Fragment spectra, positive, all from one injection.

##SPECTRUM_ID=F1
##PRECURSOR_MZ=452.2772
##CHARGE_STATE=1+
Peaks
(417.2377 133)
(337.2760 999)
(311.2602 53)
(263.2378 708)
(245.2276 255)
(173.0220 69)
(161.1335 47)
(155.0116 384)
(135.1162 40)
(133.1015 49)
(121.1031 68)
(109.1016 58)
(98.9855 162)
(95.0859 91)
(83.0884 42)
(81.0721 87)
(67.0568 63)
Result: Composition C21H43NO7P+; not identified further. Observed at 487 s.
Peak assignments: m/z 95.0859 C7H11+; m/z 98.9855 H4O4P+; m/z 109.1016 C8H13+; m/z 121.1031 C9H13+; m/z 133.1015 C10H13+; m/z 135.1162 C10H15+; m/z 155.0116 C3H8O5P+; m/z 161.1335 C12H17+; m/z 173.0220 C3H10O6P+; m/z 245.2276 C18H29+; m/z 263.2378 C18H31O+ loss of C3H12NO6P; m/z 311.2602 C19H35O3+ loss of C2H8NO4P

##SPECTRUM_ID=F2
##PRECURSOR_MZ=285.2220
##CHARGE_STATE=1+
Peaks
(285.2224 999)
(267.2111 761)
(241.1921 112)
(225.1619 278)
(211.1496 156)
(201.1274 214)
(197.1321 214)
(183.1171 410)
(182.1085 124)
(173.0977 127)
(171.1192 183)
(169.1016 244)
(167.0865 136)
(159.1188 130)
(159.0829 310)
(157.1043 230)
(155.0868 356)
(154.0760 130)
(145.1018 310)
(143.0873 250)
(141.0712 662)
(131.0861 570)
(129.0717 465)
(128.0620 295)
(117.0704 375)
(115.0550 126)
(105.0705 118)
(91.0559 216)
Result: Composition C20H29O+; not identified further. Observed at 488 s.
Peak assignments: m/z 91.0559 C7H7+ loss of C13H22O; m/z 105.0705 C8H9+ loss of C12H20O; m/z 115.0550 C9H7+ loss of C11H22O; m/z 117.0704 C9H9+ loss of C11H20O; m/z 129.0717 C10H9+ loss of C10H20O; m/z 131.0861 C10H11+ loss of C10H18O; m/z 141.0712 C11H9+ loss of C9H20O; m/z 143.0873 C11H11+ loss of C9H18O; m/z 145.1018 C11H13+ loss of C9H16O; m/z 155.0868 C12H11+ loss of C8H18O; m/z 159.1188 C12H15+ loss of C8H14O; m/z 169.1016 C13H13+ loss of C7H16O; m/z 173.0977 C12H13O+ loss of C8H16; m/z 183.1171 C14H15+ loss of C6H14O; m/z 197.1321 C15H17+ loss of C5H12O; m/z 201.1274 C14H17O+ loss of C6H12; m/z 211.1496 C16H19+ loss of C4H10O; m/z 267.2111 C20H27+ loss of H2O; m/z 285.2224 precursor

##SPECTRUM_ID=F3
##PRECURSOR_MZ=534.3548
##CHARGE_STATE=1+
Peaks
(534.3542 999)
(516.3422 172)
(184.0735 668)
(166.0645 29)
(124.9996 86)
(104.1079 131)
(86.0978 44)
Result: Lipid: LPC 19:2 (C27H52NO7P, [M+H]+). Observed at 489 s.
Peak assignments: m/z 86.0978 C5H12N+; m/z 104.1079 C5H14NO+; m/z 124.9996 C2H6O4P+; m/z 184.0735 C5H15NO4P+; m/z 534.3542 precursor

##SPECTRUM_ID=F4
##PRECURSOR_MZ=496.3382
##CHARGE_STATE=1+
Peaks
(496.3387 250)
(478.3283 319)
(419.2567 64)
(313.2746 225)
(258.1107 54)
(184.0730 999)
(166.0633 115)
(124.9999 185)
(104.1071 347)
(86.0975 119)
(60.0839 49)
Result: LPC 16:0, C24H50NO7P, [M+H]+; lysophosphatidylcholine by its class-specific fragments. Observed at 491 s.
Peak assignments: m/z 86.0975 C5H12N+; m/z 104.1071 C5H14NO+; m/z 124.9999 C2H6O4P+; m/z 166.0633 C5H13NO3P+; m/z 184.0730 C5H15NO4P+; m/z 258.1107 C8H21NO6P+; m/z 313.2746 C19H37O3+ loss of C5H14NO4P; m/z 419.2567 C21H40O6P+ loss of C3H11NO; m/z 478.3283 C24H49NO6P+ loss of H2O; m/z 496.3387 precursor

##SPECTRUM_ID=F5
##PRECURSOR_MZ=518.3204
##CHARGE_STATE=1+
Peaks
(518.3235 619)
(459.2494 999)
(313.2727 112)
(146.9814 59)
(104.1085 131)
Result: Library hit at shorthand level: LPC 16:0 | C24H50NO7P | [M+Na]+. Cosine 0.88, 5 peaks. Observed at 492 s.
Peak assignments: m/z 104.1085 C5H14NO+; m/z 146.9814 C2H5NaO4P+; m/z 313.2727 C19H37O3+; m/z 459.2494 C21H41NaO7P+ loss of C3H9N; m/z 518.3235 precursor

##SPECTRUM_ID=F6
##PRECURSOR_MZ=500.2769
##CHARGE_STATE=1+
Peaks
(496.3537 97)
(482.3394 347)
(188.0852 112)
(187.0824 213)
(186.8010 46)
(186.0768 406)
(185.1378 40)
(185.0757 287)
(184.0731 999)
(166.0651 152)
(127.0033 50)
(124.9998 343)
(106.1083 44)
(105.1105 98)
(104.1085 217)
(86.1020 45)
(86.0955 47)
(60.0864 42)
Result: [M+H]+ of LPC 17:5, C25H42NO7P (rule-based lipid annotation). The chain is known only by its carbons and double bonds. Observed at 494 s.
Peak assignments: m/z 86.0955 C5H12N+; m/z 104.1085 C5H14NO+; m/z 124.9998 C2H6O4P+; m/z 166.0651 C12H8N+; m/z 184.0731 C5H15NO4P+; m/z 186.0768 C8H12NO4+

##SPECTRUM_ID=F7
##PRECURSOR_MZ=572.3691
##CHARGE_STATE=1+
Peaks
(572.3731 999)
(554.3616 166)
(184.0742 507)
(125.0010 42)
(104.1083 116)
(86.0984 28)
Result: LPC 22:4, C30H54NO7P, [M+H]+; lysophosphatidylcholine by its class-specific fragments. Observed at 496 s.
Peak assignments: m/z 104.1083 C5H14NO+; m/z 125.0010 C2H6O4P+; m/z 184.0742 C5H15NO4P+; m/z 554.3616 C30H53NO6P+ loss of H2O; m/z 572.3731 precursor

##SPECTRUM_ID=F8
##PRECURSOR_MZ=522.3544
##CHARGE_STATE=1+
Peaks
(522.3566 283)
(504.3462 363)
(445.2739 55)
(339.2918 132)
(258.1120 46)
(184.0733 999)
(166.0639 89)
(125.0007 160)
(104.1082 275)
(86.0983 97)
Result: Fragments are those of a lysophosphatidylcholine. Mass fits LPC 18:1, C26H52NO7P, as [M+H]+. Observed at 497 s.
Peak assignments: m/z 104.1082 C5H14NO+; m/z 125.0007 C2H6O4P+; m/z 166.0639 C5H13NO3P+; m/z 184.0733 C5H15NO4P+; m/z 339.2918 C21H39O3+ loss of C5H14NO4P; m/z 445.2739 C23H42O6P+ loss of C3H11NO; m/z 504.3462 C26H51NO6P+ loss of H2O; m/z 522.3566 precursor

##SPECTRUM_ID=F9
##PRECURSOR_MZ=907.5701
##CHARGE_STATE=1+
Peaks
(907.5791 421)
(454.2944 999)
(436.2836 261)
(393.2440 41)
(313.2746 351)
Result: Composition C42H89N2O14P2+; not identified further. Observed at 500 s.
Peak assignments: m/z 313.2746 C19H37O3+; m/z 907.5791 precursor

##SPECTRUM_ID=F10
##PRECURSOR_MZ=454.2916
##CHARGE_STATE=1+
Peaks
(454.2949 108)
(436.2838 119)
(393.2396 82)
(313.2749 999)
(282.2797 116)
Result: Lipid: LPE 16:0 (C21H44NO7P, [M+H]+). Observed at 501 s.
Peak assignments: m/z 282.2797 C18H36NO+ loss of C3H9O6P; m/z 313.2749 C19H37O3+ loss of C2H8NO4P; m/z 393.2396 C19H38O6P+ loss of C2H7NO; m/z 436.2838 C21H43NO6P+ loss of H2O; m/z 454.2949 precursor

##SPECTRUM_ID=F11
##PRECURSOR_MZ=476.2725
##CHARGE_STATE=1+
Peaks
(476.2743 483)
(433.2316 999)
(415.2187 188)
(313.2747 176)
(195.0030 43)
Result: LPE 16:0, C21H44NO7P, [M+Na]+ (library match). Observed at 501 s.
Peak assignments: m/z 195.0030 C3H9NaO6P+; m/z 313.2747 C19H37O3+ loss of C2H7NNaO4P; m/z 433.2316 C19H39NaO7P+ loss of C2H5N; m/z 476.2743 precursor

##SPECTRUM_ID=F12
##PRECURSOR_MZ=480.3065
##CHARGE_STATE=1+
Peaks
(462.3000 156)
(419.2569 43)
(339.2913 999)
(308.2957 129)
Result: Lipid: LPE 18:1 (C23H46NO7P, [M+H]+). Double-bond position and branching are not determined. Observed at 502 s.
Peak assignments: m/z 308.2957 C20H38NO+ loss of C3H9O6P; m/z 339.2913 C21H39O3+ loss of C2H8NO4P; m/z 419.2569 C21H40O6P+ loss of C2H7NO; m/z 462.3000 C23H45NO6P+ loss of H2O

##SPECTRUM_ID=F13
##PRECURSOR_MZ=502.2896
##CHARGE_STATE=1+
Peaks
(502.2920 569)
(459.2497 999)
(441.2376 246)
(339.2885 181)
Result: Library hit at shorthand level: LPE 18:1 | C23H46NO7P | [M+Na]+. The chain is known only by its carbons and double bonds. Observed at 503 s.
Peak assignments: m/z 441.2376 C21H39NaO6P+ loss of C2H7NO; m/z 459.2497 C21H41NaO7P+ loss of C2H5N; m/z 502.2920 precursor

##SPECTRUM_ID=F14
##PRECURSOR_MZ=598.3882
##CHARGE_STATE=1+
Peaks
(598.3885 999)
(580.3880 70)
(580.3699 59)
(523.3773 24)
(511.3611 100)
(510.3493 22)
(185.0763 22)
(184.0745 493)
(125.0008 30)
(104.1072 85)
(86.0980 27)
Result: LPC 24:5, C32H56NO7P, [M+H]+; lysophosphatidylcholine by its class-specific fragments. The chain is known only by its carbons and double bonds. Observed at 504 s.
Peak assignments: m/z 86.0980 C5H12N+; m/z 104.1072 C5H14NO+; m/z 125.0008 C2H6O4P+; m/z 184.0745 C5H15NO4P+; m/z 598.3885 precursor

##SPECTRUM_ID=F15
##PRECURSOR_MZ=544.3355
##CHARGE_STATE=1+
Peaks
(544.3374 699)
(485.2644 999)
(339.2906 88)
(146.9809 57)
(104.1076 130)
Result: Ion C26H52NNaO7P+, likely [M+Na]+ of C26H52NO7P; structure open. Observed at 506 s.
Peak assignments: m/z 104.1076 C5H14NO+; m/z 485.2644 C23H43NaO7P+ loss of C3H9N; m/z 544.3374 precursor

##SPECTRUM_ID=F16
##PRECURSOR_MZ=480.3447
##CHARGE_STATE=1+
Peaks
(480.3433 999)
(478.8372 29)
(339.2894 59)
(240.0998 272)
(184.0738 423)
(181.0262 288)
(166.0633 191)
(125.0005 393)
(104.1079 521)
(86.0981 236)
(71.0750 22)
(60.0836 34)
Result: Composition C24H51NO6P+; not identified further. Observed at 507 s.
Peak assignments: m/z 86.0981 C5H12N+; m/z 104.1079 C5H14NO+; m/z 125.0005 C2H6O4P+; m/z 166.0633 C5H13NO3P+; m/z 181.0262 C5H10O5P+; m/z 184.0738 C5H15NO4P+; m/z 240.0998 C8H19NO5P+; m/z 339.2894 C21H39O3+ loss of C3H12NO3P; m/z 480.3433 precursor

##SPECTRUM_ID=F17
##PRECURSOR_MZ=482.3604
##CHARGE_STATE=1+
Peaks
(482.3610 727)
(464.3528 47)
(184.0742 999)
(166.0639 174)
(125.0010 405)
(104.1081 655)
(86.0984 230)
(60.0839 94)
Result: LPC O-16:0, C24H52NO6P, [M+H]+ (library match). Branching and the place of the chain on the backbone are not determined. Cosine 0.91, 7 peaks. Observed at 510 s.
Peak assignments: m/z 104.1081 C5H14NO+; m/z 125.0010 C2H6O4P+; m/z 166.0639 C5H13NO3P+; m/z 184.0742 C5H15NO4P+; m/z 482.3610 precursor

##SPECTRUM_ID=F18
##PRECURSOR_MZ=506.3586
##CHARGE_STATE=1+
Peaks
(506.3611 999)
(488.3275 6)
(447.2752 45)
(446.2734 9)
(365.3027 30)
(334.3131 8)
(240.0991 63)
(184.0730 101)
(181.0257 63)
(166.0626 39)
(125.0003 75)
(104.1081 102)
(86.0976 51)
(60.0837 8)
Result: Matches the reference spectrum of LPC O-18:2: C26H52NO6P, ion [M+H]+. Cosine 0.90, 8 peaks. Observed at 512 s.
Peak assignments: m/z 86.0976 C5H12N+; m/z 104.1081 C5H14NO+; m/z 125.0003 C2H6O4P+; m/z 166.0626 C5H13NO3P+; m/z 181.0257 C5H10O5P+; m/z 184.0730 C5H15NO4P+; m/z 240.0991 C8H19NO5P+; m/z 506.3611 precursor

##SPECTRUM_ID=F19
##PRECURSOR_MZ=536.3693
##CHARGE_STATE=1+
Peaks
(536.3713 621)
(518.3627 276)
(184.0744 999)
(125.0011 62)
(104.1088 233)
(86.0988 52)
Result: LPC 19:1, C27H54NO7P, [M+H]+; lysophosphatidylcholine by its class-specific fragments. Observed at 515 s.
Peak assignments: m/z 104.1088 C5H14NO+; m/z 125.0011 C2H6O4P+; m/z 184.0744 C5H15NO4P+; m/z 518.3627 C27H53NO6P+ loss of H2O; m/z 536.3713 precursor

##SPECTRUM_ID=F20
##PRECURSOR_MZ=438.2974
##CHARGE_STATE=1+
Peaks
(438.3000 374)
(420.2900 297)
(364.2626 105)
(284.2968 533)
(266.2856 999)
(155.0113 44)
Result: [M+H]+ of LPE O-16:1, C21H44NO6P; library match, given at the level the spectrum supports. The chain is known only by its carbons and double bonds. Observed at 516 s.
Peak assignments: m/z 155.0113 C3H8O5P+; m/z 266.2856 C18H36N+ loss of C3H9O6P; m/z 284.2968 C18H38NO+ loss of C3H7O5P; m/z 364.2626 C18H39NO4P+ loss of C3H6O2; m/z 420.2900 C21H43NO5P+ loss of H2O; m/z 438.3000 precursor

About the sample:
Organism or sample type: Homo sapiens
Mass spectrometer: Q-Tof Premier
Study design: Serum metabolomics of human samples analysed by LC-MS on a Q-Tof Premier.
Method: Q-Tof Premier
Material: serum
Dataset: serum metabolomics
